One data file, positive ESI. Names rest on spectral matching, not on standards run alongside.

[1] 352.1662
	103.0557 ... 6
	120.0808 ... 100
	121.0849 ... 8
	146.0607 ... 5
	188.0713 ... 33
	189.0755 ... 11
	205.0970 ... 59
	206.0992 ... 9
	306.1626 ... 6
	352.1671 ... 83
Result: C20H21N3O3, [M+H]+: H-phe-trp-oh or an isomer (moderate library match). NC(Cc1ccccc1)C(=O)NC(Cc1c[nH]c2ccccc12)C(=O)O. Class: Carboxylic acids and derivatives. Observed at 3.3 min.
Peak formulas, by exact mass: 120.0808 C8H10N+; 146.0607 C9H8NO+; 188.0713 C11H10NO2+; 205.0970 C11H13N2O2+; 352.1671 precursor

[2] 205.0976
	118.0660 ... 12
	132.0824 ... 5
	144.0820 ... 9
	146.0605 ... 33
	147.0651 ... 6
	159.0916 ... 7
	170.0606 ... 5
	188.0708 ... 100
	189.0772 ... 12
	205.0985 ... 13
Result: C11H12N2O2, seen as [M+H]+. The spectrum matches Tryptophan, NC(Cc1c[nH]c2ccccc12)C(=O)O (MSI level 2). Ambiguous: O=C(O)CNCc1c[nH]c2ccccc12 fits too. (Indoles and derivatives). Observed at 1.2 min.
Peak formulas, by exact mass: 118.0660 C8H8N+ (loss of C3H5NO2); 146.0605 C9H8NO+ (loss of C2H5NO); 159.0916 C10H11N2+ (loss of CH2O2); 170.0606 C11H8NO+ (loss of H2O + NH3); 188.0708 C11H10NO2+ (loss of NH3); 205.0985 precursor

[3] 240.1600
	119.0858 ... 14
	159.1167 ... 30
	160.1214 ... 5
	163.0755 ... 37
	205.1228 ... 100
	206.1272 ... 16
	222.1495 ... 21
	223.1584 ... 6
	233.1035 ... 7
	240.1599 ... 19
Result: The ion is C13H22NO3+. Likely class: Phenylpropanoic acids. Observed at 4.2 min.
Peak formulas, by exact mass: 119.0858 C9H11+; 159.1167 C12H15+ (loss of CH7NO3); 163.0755 C10H11O2+ (loss of C3H11NO); 205.1228 C13H17O2+ (loss of H2O + NH3); 222.1495 C13H20NO2+ (loss of H2O); 240.1599 precursor

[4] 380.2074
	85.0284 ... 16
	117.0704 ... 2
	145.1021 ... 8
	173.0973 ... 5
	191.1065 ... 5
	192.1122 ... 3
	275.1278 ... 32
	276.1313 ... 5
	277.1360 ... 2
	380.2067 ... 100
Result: The ion is C20H30NO6+. Likely class: Fatty Acyls. Observed at 3.6 min.
Peak formulas, by exact mass: 85.0284 C4H5O2+; 117.0704 C9H9+; 145.1021 C11H13+; 173.0973 C12H13O+; 191.1065 C12H15O2+; 275.1278 C16H19O4+; 380.2067 precursor

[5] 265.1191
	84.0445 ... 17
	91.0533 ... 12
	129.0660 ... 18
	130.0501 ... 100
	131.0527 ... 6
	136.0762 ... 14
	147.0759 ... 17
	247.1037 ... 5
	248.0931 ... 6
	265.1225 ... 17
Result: Neutral formula C13H16N2O4 ([M+H]+); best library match Phenylacetylglutamine, SMILES NC(=O)CCC(NC(=O)Cc1ccccc1)C(=O)O. Belongs to Organic acids and derivatives > Carboxylic acids and derivatives. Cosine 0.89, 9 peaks. Observed at 2.5 min.
Peak formulas, by exact mass: 84.0445 C4H6NO+; 129.0660 C5H9N2O2+; 130.0501 C5H8NO3+ from *C(CCC(N)=O)C(=O)O; 136.0762 C8H10NO+ from *NC(=O)Cc1ccccc1; 147.0759 C5H11N2O3+ from *NC(CCC(N)=O)C(=O)O; 248.0931 C13H14NO4+ (loss of NH3)

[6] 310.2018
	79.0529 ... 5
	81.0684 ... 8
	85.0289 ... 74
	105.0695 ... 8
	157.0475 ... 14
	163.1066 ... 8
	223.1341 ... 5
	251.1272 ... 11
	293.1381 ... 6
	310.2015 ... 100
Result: The ion is C17H28NO4+. Likely class: Fatty Acyls. Observed at 4.2 min.
Peak formulas, by exact mass: 85.0289 C4H5O2+; 105.0695 C8H9+; 223.1341 C13H19O3+ (loss of C4H9NO); 251.1272 C14H19O4+ (loss of C3H9N); 310.2015 precursor

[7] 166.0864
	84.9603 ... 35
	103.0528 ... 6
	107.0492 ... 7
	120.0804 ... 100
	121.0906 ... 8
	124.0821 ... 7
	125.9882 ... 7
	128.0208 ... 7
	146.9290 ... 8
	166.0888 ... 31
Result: The ion is C9H12NO2+. Observed at 1.7 min.
Ranked candidates: Cinnamic acid, O=C(O)C=Cc1ccccc1 as [M+NH4]+, p=0.30; Phenylalanine, NC(Cc1ccccc1)C(=O)O as [M+H]+, p=0.09; other, p=0.61
Peak formulas, by exact mass: 107.0492 C7H7O+ (loss of C2H5NO); 120.0804 C8H10N+ (loss of CH2O2)

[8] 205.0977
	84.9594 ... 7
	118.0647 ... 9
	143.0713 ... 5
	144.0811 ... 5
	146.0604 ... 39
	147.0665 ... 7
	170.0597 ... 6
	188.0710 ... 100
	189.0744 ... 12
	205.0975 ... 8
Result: Putatively Tryptophan (C11H12N2O2, [M+H]+): c12ccccc1[nH]cc2CC(N)C(=O)O The isomer O=C(O)CNCc1c[nH]c2ccccc12 fits about as well. Class: Organoheterocyclic compounds / Indoles and derivatives. Observed at 1.1 min.
Peak formulas, by exact mass: 118.0647 C8H8N+ (loss of C3H5NO2); 144.0811 C10H10N+ (loss of CH3NO2); 146.0604 C9H8NO+ (loss of C2H5NO); 170.0597 C11H8NO+ (loss of H2O + NH3); 188.0710 C11H10NO2+ (loss of NH3); 205.0975 precursor

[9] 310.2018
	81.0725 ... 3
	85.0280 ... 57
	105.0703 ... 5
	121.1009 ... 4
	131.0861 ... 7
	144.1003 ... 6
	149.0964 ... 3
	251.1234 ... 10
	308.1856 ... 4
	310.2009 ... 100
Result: The ion is C17H28NO4+. Likely class: Fatty Acyls. Observed at 4.2 min.
Peak formulas, by exact mass: 85.0280 C4H5O2+; 105.0703 C8H9+; 121.1009 C9H13+; 131.0861 C10H11+; 149.0964 C10H13O+; 310.2009 precursor

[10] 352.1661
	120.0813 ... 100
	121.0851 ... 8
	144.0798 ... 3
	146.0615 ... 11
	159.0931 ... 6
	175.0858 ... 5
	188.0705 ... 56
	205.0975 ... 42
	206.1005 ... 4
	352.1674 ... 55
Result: C20H21N3O3, seen as [M+H]+. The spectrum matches H-phe-trp-oh, NC(Cc1ccccc1)C(=O)NC(Cc1c[nH]c2ccccc12)C(=O)O (MSI level 2). Compound class: Organic acids and derivatives > Carboxylic acids and derivatives. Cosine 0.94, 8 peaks. Observed at 3.4 min.
Peak formulas, by exact mass: 120.0813 C8H10N+ phenylalanine immonium; 188.0705 C11H10NO2+ from *C(Cc1c[nH]c2ccccc12)C(=O)O; 205.0975 C11H13N2O2+ from *NC(Cc1c[nH]c2ccccc12)C(=O)O; 352.1674 precursor

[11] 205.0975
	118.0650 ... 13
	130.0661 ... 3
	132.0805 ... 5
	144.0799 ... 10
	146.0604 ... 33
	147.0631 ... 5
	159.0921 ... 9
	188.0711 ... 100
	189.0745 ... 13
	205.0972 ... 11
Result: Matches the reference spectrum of Tryptophan. Formula C11H12N2O2, ion [M+H]+, structure NC(Cc1c[nH]c2ccccc12)C(=O)O. Alternative with the same formula: O=C(O)CNCc1c[nH]c2ccccc12. Class: Organoheterocyclic compounds / Indoles and derivatives. Observed at 1.7 min.
Peak formulas, by exact mass: 118.0650 C8H8N+ (loss of C3H5NO2); 130.0661 C9H8N+ (loss of C2H5NO2); 132.0805 C9H10N+ (loss of C2H3NO2); 146.0604 C9H8NO+ (loss of C2H5NO); 159.0921 C10H11N2+ (loss of CH2O2); 188.0711 C11H10NO2+ (loss of NH3); 205.0972 precursor

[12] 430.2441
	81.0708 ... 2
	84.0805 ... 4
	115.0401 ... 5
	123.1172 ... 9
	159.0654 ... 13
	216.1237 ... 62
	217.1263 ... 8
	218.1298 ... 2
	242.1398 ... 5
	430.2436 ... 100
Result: C21H36NO8+; most likely C21H35NO8 as [M+H]+. No structure assigned. Likely class: Carboxylic acids and derivatives. Observed at 3.5 min.
Ranked candidates for C21H35NO8 [M+H]+: COC(=O)CCC(=O)OCCN1C(C)(C)CC(OC(=O)CCC(=O)OC)CC1(C)C, p=0.54; other, p=0.46
Peak formulas, by exact mass: 81.0708 C6H9+; 84.0805 C5H10N+; 115.0401 C5H7O3+; 123.1172 C9H15+; 159.0654 C7H11O4+; 216.1237 C10H18NO4+; 242.1398 C12H20NO4+; 430.2436 precursor

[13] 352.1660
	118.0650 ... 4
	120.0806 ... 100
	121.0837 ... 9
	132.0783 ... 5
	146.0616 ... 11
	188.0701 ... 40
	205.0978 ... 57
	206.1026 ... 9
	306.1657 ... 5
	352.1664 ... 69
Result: C20H21N3O3, [M+H]+: H-phe-trp-oh or an isomer (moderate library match). NC(Cc1ccccc1)C(=O)NC(Cc1c[nH]c2ccccc12)C(=O)O. Compound class: Organic acids and derivatives > Carboxylic acids and derivatives. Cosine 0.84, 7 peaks. Observed at 3.3 min.
Peak formulas, by exact mass: 120.0806 C8H10N+; 188.0701 C11H10NO2+; 205.0978 C11H13N2O2+; 352.1664 precursor

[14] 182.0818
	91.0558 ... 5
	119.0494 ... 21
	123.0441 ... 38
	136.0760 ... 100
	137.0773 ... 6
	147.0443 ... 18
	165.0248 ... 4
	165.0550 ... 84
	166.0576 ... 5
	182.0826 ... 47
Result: Level 2: Tyrosine | C9H11NO3 | [M+H]+ | NC(Cc1ccc(O)cc1)C(=O)O. Class: Organic acids and derivatives > Carboxylic acids and derivatives. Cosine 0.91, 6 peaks. Observed at 0.4 min.
Peak formulas, by exact mass: 119.0494 C8H7O+ (loss of CH5NO2); 123.0441 C7H7O2+ (loss of C2H5NO); 136.0760 C8H10NO+ (loss of CH2O2); 147.0443 C9H7O2+ (loss of H2O + NH3); 165.0550 C9H9O3+ (loss of NH3); 182.0826 precursor

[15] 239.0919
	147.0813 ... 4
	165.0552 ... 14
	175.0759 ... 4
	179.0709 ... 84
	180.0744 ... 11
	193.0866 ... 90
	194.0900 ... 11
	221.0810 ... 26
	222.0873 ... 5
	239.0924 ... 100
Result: The ion is C12H15O5+. Observed at 3.4 min.
Peak formulas, by exact mass: 147.0813 C10H11O+ (loss of C2H4O4); 165.0552 C9H9O3+ (loss of C3H6O2); 175.0759 C11H11O2+ (loss of CH2O2 + H2O); 179.0709 C10H11O3+ (loss of C2H4O2); 193.0866 C11H13O3+ (loss of CH2O2); 221.0810 C12H13O4+ (loss of H2O); 239.0924 precursor

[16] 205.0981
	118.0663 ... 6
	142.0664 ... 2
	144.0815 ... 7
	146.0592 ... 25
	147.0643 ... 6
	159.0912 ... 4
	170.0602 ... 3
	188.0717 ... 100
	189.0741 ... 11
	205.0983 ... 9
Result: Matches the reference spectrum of Tryptophan. Formula C11H12N2O2, ion [M+H]+, structure NC(Cc1c[nH]c2ccccc12)C(=O)O. Ambiguous: O=C(O)CNCc1c[nH]c2ccccc12 fits too. Compound class: Organoheterocyclic compounds > Indoles and derivatives. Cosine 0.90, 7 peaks. Observed at 0.7 min.
Peak formulas, by exact mass: 118.0663 C8H8N+ (loss of C3H5NO2); 144.0815 C10H10N+ (loss of CH3NO2); 159.0912 C10H11N2+ (loss of CH2O2); 170.0602 C11H8NO+ (loss of H2O + NH3); 188.0717 C11H10NO2+ (loss of NH3); 205.0983 precursor

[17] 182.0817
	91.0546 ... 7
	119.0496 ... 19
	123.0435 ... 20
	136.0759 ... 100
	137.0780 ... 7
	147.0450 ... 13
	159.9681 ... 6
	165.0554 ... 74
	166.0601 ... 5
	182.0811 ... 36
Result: C9H11NO3, seen as [M+H]+. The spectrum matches Tyrosine, c1cc(CC(N)C(=O)O)ccc1O (MSI level 2). Compound class: Organic acids and derivatives / Carboxylic acids and derivatives. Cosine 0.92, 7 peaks. Observed at 0.5 min.
Peak formulas, by exact mass: 91.0546 C7H7+ (loss of C2H5NO3); 119.0496 C8H7O+ (loss of CH5NO2); 123.0435 C7H7O2+ (loss of C2H5NO); 136.0759 C8H10NO+ (loss of CH2O2); 147.0450 C9H7O2+ (loss of H2O + NH3); 165.0554 C9H9O3+ (loss of NH3); 182.0811 precursor

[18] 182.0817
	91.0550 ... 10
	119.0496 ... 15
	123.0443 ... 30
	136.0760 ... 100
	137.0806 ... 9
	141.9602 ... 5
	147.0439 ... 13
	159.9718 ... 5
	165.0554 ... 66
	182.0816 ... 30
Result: [M+H]+, C9H11NO3, C(N)(Cc1ccc(O)cc1)C(=O)O, Tyrosine [level 2]. Class: Organic acids and derivatives > Carboxylic acids and derivatives. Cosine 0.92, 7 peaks. Observed at 0.6 min.
Peak formulas, by exact mass: 91.0550 C7H7+ (loss of C2H5NO3); 119.0496 C8H7O+ (loss of CH5NO2); 123.0443 C7H7O2+ (loss of C2H5NO); 136.0760 C8H10NO+ (loss of CH2O2); 147.0439 C9H7O2+ (loss of H2O + NH3); 165.0554 C9H9O3+ (loss of NH3); 182.0816 precursor

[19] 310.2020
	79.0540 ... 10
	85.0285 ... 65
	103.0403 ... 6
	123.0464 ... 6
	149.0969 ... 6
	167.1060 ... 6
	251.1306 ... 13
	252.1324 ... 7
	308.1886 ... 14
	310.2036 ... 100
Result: The ion is C17H28NO4+. Likely class: Fatty Acyls. Observed at 4.2 min.
Peak formulas, by exact mass: 79.0540 C6H7+; 85.0285 C4H5O2+; 149.0969 C10H13O+; 167.1060 C10H15O2+; 310.2036 precursor

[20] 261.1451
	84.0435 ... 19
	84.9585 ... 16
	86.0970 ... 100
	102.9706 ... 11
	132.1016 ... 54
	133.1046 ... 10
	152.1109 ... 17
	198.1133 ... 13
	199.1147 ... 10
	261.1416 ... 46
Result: C11H21N2O5+; most likely C11H20N2O5 as [M+H]+. No structure assigned. Likely class: Carboxylic acids and derivatives. Observed at 2.1 min.
Ranked candidates for C11H20N2O5 [M+H]+: gamma-Glu-Ile, CCC(C)C(NC(=O)CCC(N)C(=O)O)C(=O)O, p=0.27; gamma-Glutamylleucine, CC(C)CC(NC(=O)CCC(N)C(=O)O)C(=O)O, p=0.26; other, p=0.47
Peak formulas, by exact mass: 86.0970 C5H12N+; 132.1016 C6H14NO2+; 198.1133 C10H16NO3+ (loss of CH5NO2)

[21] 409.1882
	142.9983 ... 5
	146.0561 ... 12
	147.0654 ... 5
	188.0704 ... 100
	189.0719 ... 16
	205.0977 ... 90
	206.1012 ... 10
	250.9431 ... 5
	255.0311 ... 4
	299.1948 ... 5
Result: The ion is C22H25N4O4+. Likely class: Indoles and derivatives. Observed at 2.0 min.
Peak formulas, by exact mass: 146.0561 C4H8N3O3+; 147.0654 C6H11O4+; 188.0704 C11H10NO2+; 205.0977 C11H13N2O2+

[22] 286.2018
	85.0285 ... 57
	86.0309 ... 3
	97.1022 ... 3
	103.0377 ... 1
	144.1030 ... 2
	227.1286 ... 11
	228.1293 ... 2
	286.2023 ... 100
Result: CAR 8:1, C15H27NO4, [M+H]+ (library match). The chain is known only by its carbons and double bonds. Belongs to acylcarnitine. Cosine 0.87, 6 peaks. Observed at 3.8 min.
Peak formulas, by exact mass: 85.0285 C4H5O2+; 97.1022 C7H13+; 144.1030 C7H14NO2+; 227.1286 C12H19O4+ (loss of C3H9N); 286.2023 precursor

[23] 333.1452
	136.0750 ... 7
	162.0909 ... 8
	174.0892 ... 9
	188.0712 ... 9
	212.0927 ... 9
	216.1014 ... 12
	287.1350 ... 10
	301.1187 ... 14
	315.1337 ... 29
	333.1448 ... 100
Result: Best ion formula, uncertain: C17H21N2O5+. Observed at 4.2 min.
Peak formulas, by exact mass: 136.0750 C8H10NO+; 162.0909 C10H12NO+; 188.0712 C11H10NO2+; 212.0927 C10H14NO4+; 216.1014 C13H14NO2+; 301.1187 C16H17N2O4+ (loss of CH4O); 315.1337 C17H19N2O4+ (loss of H2O); 333.1448 precursor

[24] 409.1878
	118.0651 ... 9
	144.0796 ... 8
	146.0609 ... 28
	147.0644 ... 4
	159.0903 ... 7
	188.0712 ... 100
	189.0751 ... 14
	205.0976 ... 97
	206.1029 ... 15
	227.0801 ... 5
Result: The ion is C22H25N4O4+. Likely class: Indoles and derivatives. Observed at 2.0 min.
Peak formulas, by exact mass: 118.0651 C8H8N+; 146.0609 C9H8NO+; 188.0712 C11H10NO2+; 205.0976 C11H13N2O2+

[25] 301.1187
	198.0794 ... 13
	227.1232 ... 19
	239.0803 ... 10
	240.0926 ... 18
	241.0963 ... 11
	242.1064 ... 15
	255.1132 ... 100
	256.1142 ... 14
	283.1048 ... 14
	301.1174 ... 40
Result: The ion is C16H17N2O4+. Observed at 4.0 min.
Peak formulas, by exact mass: 198.0794 C12H10N2O+•; 242.1064 C14H14N2O2+•; 255.1132 C15H15N2O2+ (loss of CH2O2); 301.1174 precursor

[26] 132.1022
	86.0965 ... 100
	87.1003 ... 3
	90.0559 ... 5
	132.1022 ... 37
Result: C6H14NO2+; most likely C6H13NO2 as [M+H]+. No structure assigned. Likely class: Carboxylic acids and derivatives. Observed at 0.3 min.
Ranked candidates for C6H13NO2 [M+H]+: 2-(propylamino)propanoic acid, CCCNC(C)C(=O)O, p=0.10; Leucine, CC(C)CC(N)C(=O)O, p=0.09; other, p=0.81
Peak formulas, by exact mass: 86.0965 C5H12N+ (loss of CH2O2); 90.0559 C3H8NO2+ (loss of C3H6); 132.1022 precursor

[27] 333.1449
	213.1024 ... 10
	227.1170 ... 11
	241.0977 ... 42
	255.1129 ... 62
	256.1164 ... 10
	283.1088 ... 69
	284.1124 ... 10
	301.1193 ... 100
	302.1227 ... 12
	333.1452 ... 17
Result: C17H21N2O5+; most likely C17H20N2O5 as [M+H]+. No structure assigned. Observed at 4.1 min.
Peak formulas, by exact mass: 213.1024 C13H13N2O+; 241.0977 C14H13N2O2+ (loss of C3H8O3); 255.1129 C15H15N2O2+ (loss of C2H6O3); 283.1088 C16H15N2O3+ (loss of CH6O2); 301.1193 C16H17N2O4+ (loss of CH4O); 333.1452 precursor

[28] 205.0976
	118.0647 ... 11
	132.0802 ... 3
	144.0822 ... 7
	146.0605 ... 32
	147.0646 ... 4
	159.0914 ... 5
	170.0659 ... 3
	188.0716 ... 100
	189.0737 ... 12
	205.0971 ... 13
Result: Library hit: Tryptophan; C11H12N2O2; [M+H]+; NC(Cc1c[nH]c2ccccc12)C(=O)O. Could also be O=C(O)CNCc1c[nH]c2ccccc12. (Organoheterocyclic compounds / Indoles and derivatives). Observed at 1.3 min.
Peak formulas, by exact mass: 118.0647 C8H8N+ (loss of C3H5NO2); 132.0802 C9H10N+ (loss of C2H3NO2); 146.0605 C9H8NO+ (loss of C2H5NO); 159.0914 C10H11N2+ (loss of CH2O2); 188.0716 C11H10NO2+ (loss of NH3); 205.0971 precursor

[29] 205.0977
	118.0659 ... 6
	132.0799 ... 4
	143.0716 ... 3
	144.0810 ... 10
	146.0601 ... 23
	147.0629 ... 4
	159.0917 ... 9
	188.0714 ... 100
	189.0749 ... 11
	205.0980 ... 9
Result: [M+H]+, C11H12N2O2, NC(Cc1c[nH]c2ccccc12)C(=O)O, Tryptophan [level 2] Could also be O=C(O)CNCc1c[nH]c2ccccc12. Class: Organoheterocyclic compounds / Indoles and derivatives. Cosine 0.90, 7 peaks. Observed at 1.2 min.
Peak formulas, by exact mass: 118.0659 C8H8N+ (loss of C3H5NO2); 144.0810 C10H10N+ (loss of CH3NO2); 146.0601 C9H8NO+ (loss of C2H5NO); 159.0917 C10H11N2+ (loss of CH2O2); 188.0714 C11H10NO2+ (loss of NH3); 205.0980 precursor

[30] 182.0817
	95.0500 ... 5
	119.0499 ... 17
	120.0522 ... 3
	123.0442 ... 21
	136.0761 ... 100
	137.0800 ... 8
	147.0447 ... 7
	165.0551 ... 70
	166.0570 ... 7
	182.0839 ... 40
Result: Tyrosine, C9H11NO3, [M+H]+, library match (level 2). SMILES NC(Cc1ccc(O)cc1)C(=O)O. (Organic acids and derivatives / Carboxylic acids and derivatives). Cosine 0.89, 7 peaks. Observed at 0.4 min.
Peak formulas, by exact mass: 95.0500 C6H7O+ (loss of C3H5NO2); 119.0499 C8H7O+ (loss of CH5NO2); 123.0442 C7H7O2+ (loss of C2H5NO); 136.0761 C8H10NO+ (loss of CH2O2); 147.0447 C9H7O2+ (loss of H2O + NH3); 165.0551 C9H9O3+ (loss of NH3)

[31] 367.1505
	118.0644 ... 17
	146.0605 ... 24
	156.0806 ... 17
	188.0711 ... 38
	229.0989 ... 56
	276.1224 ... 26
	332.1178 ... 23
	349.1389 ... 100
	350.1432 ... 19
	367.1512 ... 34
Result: C17H23N2O7+; most likely C17H22N2O7 as [M+H]+. No structure assigned. Observed at 2.1 min.
Peak formulas, by exact mass: 118.0644 C8H8N+; 146.0605 C9H8NO+; 156.0806 C11H10N+; 188.0711 C11H10NO2+; 276.1224 C15H18NO4+ (loss of C2H5NO3); 349.1389 C17H21N2O6+ (loss of H2O); 367.1512 precursor

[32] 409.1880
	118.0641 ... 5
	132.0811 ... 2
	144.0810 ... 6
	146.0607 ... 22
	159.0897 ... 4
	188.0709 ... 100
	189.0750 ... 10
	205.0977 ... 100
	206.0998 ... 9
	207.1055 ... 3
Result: The ion is C22H25N4O4+. Likely class: Indoles and derivatives. Observed at 2.1 min.
Peak formulas, by exact mass: 144.0810 C10H10N+; 146.0607 C9H8NO+; 188.0709 C11H10NO2+; 205.0977 C11H13N2O2+

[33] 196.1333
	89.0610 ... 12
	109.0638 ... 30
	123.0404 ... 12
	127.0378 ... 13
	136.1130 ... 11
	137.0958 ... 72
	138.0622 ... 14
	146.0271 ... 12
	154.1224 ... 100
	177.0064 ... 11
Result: The ion is C11H18NO2+. Observed at 3.2 min.
Peak formulas, by exact mass: 136.1130 C9H14N+ (loss of C2H4O2); 137.0958 C9H13O+ (loss of C2H5NO); 154.1224 C9H16NO+ (loss of C2H2O)

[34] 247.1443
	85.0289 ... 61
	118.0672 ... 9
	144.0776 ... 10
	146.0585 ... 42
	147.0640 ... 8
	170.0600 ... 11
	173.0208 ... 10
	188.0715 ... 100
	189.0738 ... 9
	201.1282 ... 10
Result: The ion is C14H19N2O2+. Observed at 2.3 min.
Peak formulas, by exact mass: 85.0289 C4H5O2+; 170.0600 C11H8NO+ (loss of C3H11NO); 188.0715 C11H10NO2+ (loss of C3H9N)

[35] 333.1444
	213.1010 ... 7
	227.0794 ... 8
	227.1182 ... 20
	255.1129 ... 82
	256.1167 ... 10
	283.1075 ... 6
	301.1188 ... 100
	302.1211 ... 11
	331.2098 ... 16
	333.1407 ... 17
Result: C17H21N2O5+; most likely C17H20N2O5 as [M+H]+. No structure assigned. Observed at 4.0 min.
Peak formulas, by exact mass: 227.1182 C14H15N2O+; 255.1129 C15H15N2O2+ (loss of C2H6O3); 283.1075 C16H15N2O3+ (loss of CH6O2); 301.1188 C16H17N2O4+ (loss of CH4O)

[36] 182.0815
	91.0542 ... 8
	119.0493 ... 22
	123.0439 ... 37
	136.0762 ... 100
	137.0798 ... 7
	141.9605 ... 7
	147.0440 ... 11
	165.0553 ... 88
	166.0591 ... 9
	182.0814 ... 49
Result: Neutral formula C9H11NO3 ([M+H]+); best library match Tyrosine, SMILES NC(Cc1ccc(O)cc1)C(=O)O. (Organic acids and derivatives / Carboxylic acids and derivatives). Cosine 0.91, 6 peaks. Observed at 0.6 min.
Peak formulas, by exact mass: 91.0542 C7H7+ (loss of C2H5NO3); 119.0493 C8H7O+ (loss of CH5NO2); 123.0439 C7H7O2+ (loss of C2H5NO); 136.0762 C8H10NO+ (loss of CH2O2); 147.0440 C9H7O2+ (loss of H2O + NH3); 165.0553 C9H9O3+ (loss of NH3); 182.0814 precursor

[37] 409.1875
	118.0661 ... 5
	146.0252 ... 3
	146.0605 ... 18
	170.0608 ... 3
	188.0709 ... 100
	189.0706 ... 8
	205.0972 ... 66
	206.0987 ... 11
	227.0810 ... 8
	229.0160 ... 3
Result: The ion is C22H25N4O4+. Likely class: Indoles and derivatives. Observed at 2.0 min.
Peak formulas, by exact mass: 118.0661 C8H8N+; 146.0605 C9H8NO+; 188.0709 C11H10NO2+; 189.0706 C15H9+; 205.0972 C11H13N2O2+; 227.0810 C13H11N2O2+

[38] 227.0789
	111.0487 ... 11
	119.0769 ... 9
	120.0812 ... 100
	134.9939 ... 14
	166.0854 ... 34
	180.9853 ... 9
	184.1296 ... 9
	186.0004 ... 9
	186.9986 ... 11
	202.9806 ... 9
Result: C11H12N2NaO2+; most likely C11H12N2O2 as [M+Na]+. No structure assigned. This ion alone may not settle the call. Observed at 1.1 min.
Peak formulas, by exact mass: 120.0812 C8H10N+

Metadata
Sample origin: Homo sapiens
Acquired on: maXis 4G
Preparation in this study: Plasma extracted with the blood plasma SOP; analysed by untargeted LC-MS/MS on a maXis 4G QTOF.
This injection: material: blood plasma; clinical group: healthy
Title: Nobel twin study blood plasma
Keywords: blood, serum, twins, NAFLD, Cirrhosis
Repository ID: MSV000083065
